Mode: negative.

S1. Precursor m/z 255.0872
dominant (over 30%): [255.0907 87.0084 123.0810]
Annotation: The ion is C12H15O6-. Confidence 0.98. RT = 14.3 min CE 30.
Assigned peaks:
123.0810 = C8H11O- (C4H4O5 lost)
87.0084 = C3H3O3- (C9H12O3 lost)

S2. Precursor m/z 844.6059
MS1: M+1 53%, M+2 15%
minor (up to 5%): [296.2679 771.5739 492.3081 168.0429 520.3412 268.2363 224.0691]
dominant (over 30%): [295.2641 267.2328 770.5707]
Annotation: phosphatidylcholine; PC 17:1_19:1; C44H84NO8P; [M+CH3COO]-. RT = 14.1 min CE 30.
Assigned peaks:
770.5707 = C43H81NO8P- (C3H6O2 lost)
520.3412 = C26H51NO7P-
492.3081 = C24H47NO7P-
295.2641 = C19H35O2-
267.2328 = C17H31O2-
168.0429 = C4H11NO4P-

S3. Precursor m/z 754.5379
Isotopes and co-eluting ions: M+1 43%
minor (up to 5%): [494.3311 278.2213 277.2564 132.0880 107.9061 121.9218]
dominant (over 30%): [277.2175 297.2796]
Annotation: Likely formula C42H78NO8P ([M-H]-, ion C42H77NO8P-). Confidence 0.99. RT = 14.5 min CE 30.
Assigned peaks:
297.2796 = C19H37O2-
277.2175 = C18H29O2-

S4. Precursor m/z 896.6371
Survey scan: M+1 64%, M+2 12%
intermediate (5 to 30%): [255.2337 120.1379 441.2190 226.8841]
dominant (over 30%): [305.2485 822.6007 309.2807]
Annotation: [M+CH3COO]- of PC 20:1_20:3, C48H88NO8P (rule-based lipid annotation). RT = 14.5 min CE 30.
Assigned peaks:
822.6007 = C47H85NO8P- (C3H6O2 lost)
441.2190 = C26H34O4P-
309.2807 = C20H37O2-
305.2485 = C20H33O2-
255.2337 = C16H31O2-

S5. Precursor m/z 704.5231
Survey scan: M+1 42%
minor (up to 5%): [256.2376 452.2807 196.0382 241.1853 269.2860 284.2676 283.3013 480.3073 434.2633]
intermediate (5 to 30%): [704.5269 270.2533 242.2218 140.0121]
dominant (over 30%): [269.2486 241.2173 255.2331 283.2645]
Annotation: Fragments are those of a phosphatidylethanolamine. Mass fits PE 33:0, C38H76NO8P, as [M-H]-. Only the total of carbons and double bonds is known. RT = 14.6 min CE 30.
Assigned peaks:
704.5269 = C38H75NO8P- precursor
283.2645 = C18H35O2-
269.2486 = C17H33O2-
255.2331 = C16H31O2-
241.2173 = C15H29O2-
140.0121 = C2H7NO4P-

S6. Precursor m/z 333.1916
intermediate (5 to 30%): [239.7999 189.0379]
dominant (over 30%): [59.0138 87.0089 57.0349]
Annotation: The ion is C16H29O7-. Confidence 0.90. RT = 14.2 min CE 30.
Assigned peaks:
87.0089 = C3H3O3-
59.0138 = C2H3O2-
57.0349 = C3H5O-

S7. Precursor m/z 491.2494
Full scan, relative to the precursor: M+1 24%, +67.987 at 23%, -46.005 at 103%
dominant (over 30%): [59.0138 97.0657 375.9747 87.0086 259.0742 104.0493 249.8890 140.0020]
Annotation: The ion is C23H39O11-. This ion alone may not settle the call. Confidence 0.92. RT = 14.4 min CE 30.
Assigned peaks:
97.0657 = C6H9O-
87.0086 = C3H3O3-
59.0138 = C2H3O2-

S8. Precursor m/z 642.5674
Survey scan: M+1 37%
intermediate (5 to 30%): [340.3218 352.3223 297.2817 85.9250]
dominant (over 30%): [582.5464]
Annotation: The ion is C38H76NO6-. Confidence 1.00. RT = 14.5 min CE 30.
Assigned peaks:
582.5464 = C36H72NO4- (C2H4O2 lost)
352.3223 = C22H42NO2-
340.3218 = C21H42NO2-

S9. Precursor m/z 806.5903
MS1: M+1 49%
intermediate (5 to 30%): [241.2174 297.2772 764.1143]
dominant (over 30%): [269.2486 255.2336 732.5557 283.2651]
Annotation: Head-group and chain ions give phosphatidylcholine: PC 16:0_17:0, C41H82NO8P, [M+CH3COO]-. RT = 14.3 min CE 30.
Assigned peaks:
732.5557 = C40H79NO8P- (C3H6O2 lost)
283.2651 = C18H35O2-
269.2486 = C17H33O2-
255.2336 = C16H31O2-
241.2174 = C15H29O2-

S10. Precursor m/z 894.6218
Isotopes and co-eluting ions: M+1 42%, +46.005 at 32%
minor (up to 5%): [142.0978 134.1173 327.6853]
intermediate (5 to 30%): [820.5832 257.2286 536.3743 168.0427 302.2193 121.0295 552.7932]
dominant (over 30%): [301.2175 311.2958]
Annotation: Head-group and chain ions give phosphatidylcholine: PC 20:0_20:5, C48H86NO8P, [M+CH3COO]-. RT = 14.4 min CE 30.
Assigned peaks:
311.2958 = C20H39O2-
301.2175 = C20H29O2-
168.0427 = C4H11NO4P-
121.0295 = C7H5O2-

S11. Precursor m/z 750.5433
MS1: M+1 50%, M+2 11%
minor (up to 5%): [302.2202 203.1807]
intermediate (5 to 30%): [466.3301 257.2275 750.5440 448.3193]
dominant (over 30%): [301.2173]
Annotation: The ion is C43H77NO7P-. Confidence 1.00. RT = 14.3 min CE 30.
Assigned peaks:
750.5440 = C43H77NO7P- precursor
466.3301 = C23H49NO6P-
448.3193 = C23H47NO5P-
301.2173 = C20H29O2-
257.2275 = C19H29-

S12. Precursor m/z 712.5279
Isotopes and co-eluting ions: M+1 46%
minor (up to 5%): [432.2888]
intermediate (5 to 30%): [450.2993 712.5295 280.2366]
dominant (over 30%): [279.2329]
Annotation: Likely formula C40H76NO7P ([M-H]-, ion C40H75NO7P-). Confidence 0.99. RT = 14.5 min CE 30.
Assigned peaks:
712.5295 = C40H75NO7P- precursor
450.2993 = C22H45NO6P-
279.2329 = C18H31O2-

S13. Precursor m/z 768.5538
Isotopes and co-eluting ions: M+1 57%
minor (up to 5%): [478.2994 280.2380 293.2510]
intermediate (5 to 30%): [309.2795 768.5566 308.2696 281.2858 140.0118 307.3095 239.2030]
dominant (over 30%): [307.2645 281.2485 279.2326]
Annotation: Lipid: PE 18:1_20:2 (C43H80NO8P, [M-H]-). RT = 14.4 min CE 30.
Assigned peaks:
768.5566 = C43H79NO8P- precursor
309.2795 = C20H37O2-
307.2645 = C20H35O2-
281.2858 = C19H37O-
281.2485 = C18H33O2-
279.2326 = C18H31O2-
140.0118 = C2H7NO4P-

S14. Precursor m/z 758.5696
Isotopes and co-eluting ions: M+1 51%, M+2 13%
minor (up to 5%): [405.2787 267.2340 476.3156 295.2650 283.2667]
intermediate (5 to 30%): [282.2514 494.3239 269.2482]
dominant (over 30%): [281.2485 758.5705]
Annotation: The ion is C42H81NO8P-. Confidence 0.99. RT = 14.5 min CE 30.
Assigned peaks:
758.5705 = C42H81NO8P- precursor
494.3239 = C24H49NO7P-
405.2787 = C28H37O2-
281.2485 = C18H33O2-
269.2482 = C17H33O2-

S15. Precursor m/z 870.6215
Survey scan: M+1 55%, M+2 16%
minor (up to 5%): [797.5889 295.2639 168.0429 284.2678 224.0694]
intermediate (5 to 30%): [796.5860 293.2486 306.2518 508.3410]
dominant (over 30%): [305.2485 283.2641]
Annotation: Fragments are those of a phosphatidylcholine. Mass fits PC 18:0_20:3, C46H86NO8P, as [M+CH3COO]-. RT = 14.4 min CE 30.
Assigned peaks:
796.5860 = C45H83NO8P- (C3H6O2 lost)
508.3410 = C25H51NO7P-
305.2485 = C20H33O2-
295.2639 = C19H35O2-
293.2486 = C19H33O2-
283.2641 = C18H35O2-

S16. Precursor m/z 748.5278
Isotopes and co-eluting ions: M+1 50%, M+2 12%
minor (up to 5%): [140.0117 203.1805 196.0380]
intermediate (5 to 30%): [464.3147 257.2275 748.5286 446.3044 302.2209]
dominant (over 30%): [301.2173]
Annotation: The ion is C43H75NO7P-. Confidence 1.00. RT = 13.9 min CE 30.
Assigned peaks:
748.5286 = C43H75NO7P- precursor
464.3147 = C23H47NO6P-
446.3044 = C23H45NO5P-
301.2173 = C20H29O2-
257.2275 = C19H29-

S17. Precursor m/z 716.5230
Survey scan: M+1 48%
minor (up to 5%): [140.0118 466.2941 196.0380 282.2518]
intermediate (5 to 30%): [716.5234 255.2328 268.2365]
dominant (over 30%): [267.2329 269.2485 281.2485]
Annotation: Fragments are those of a phosphatidylethanolamine. Mass fits PE 17:0_17:1, C39H76NO8P, as [M-H]-. Chain lengths come from the fragments; sn-positions and double-bond positions are open. RT = 14.0 min CE 30.
Assigned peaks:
716.5234 = C39H75NO8P- precursor
466.2941 = C22H45NO7P-
281.2485 = C18H33O2-
269.2485 = C17H33O2-
267.2329 = C17H31O2-
255.2328 = C16H31O2-
140.0118 = C2H7NO4P-

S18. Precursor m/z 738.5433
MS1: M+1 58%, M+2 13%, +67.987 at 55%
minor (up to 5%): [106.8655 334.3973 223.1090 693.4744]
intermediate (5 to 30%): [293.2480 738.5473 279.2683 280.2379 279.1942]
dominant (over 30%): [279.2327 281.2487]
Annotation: Best ion formula, uncertain: C42H77NO7P-. RT = 14.5 min CE 30.
Assigned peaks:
738.5473 = C42H77NO7P- precursor
293.2480 = C19H33O2-
281.2487 = C18H33O2-
279.2683 = C19H35O-
279.2327 = C18H31O2-

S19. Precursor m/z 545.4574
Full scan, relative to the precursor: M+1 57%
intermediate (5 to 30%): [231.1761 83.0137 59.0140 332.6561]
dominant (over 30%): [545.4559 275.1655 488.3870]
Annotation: Likely formula C35H62O4 ([M-H]-, ion C35H61O4-). Confidence 0.97. RT = 13.9 min CE 30.
Assigned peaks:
545.4559 = C35H61O4- precursor
488.3870 = C31H52O4-•
275.1655 = C17H23O3-
231.1761 = C16H23O-
83.0137 = C4H3O2-
59.0140 = C2H3O2-

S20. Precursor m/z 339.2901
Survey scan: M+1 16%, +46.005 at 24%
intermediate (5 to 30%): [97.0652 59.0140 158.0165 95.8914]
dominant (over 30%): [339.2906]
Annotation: The ion is C21H39O3-. Confidence 0.96. RT = 14.3 min CE 30.
Assigned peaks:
339.2906 = C21H39O3- precursor
97.0652 = C6H9O-
59.0140 = C2H3O2-

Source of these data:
Species: Caenorhabditis elegans
Mass spectrometer: Thermo Orbitrap ID-X Tribrid
Medium: NGM plates with OP50, 51 mM NaCl
Time: day 1 adult
Genotype: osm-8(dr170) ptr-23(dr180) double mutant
Method: negative mode lipidomics, C18
Material: whole worms (day 1 adults)
Run details: sample source: C.Elegans tissue
Project: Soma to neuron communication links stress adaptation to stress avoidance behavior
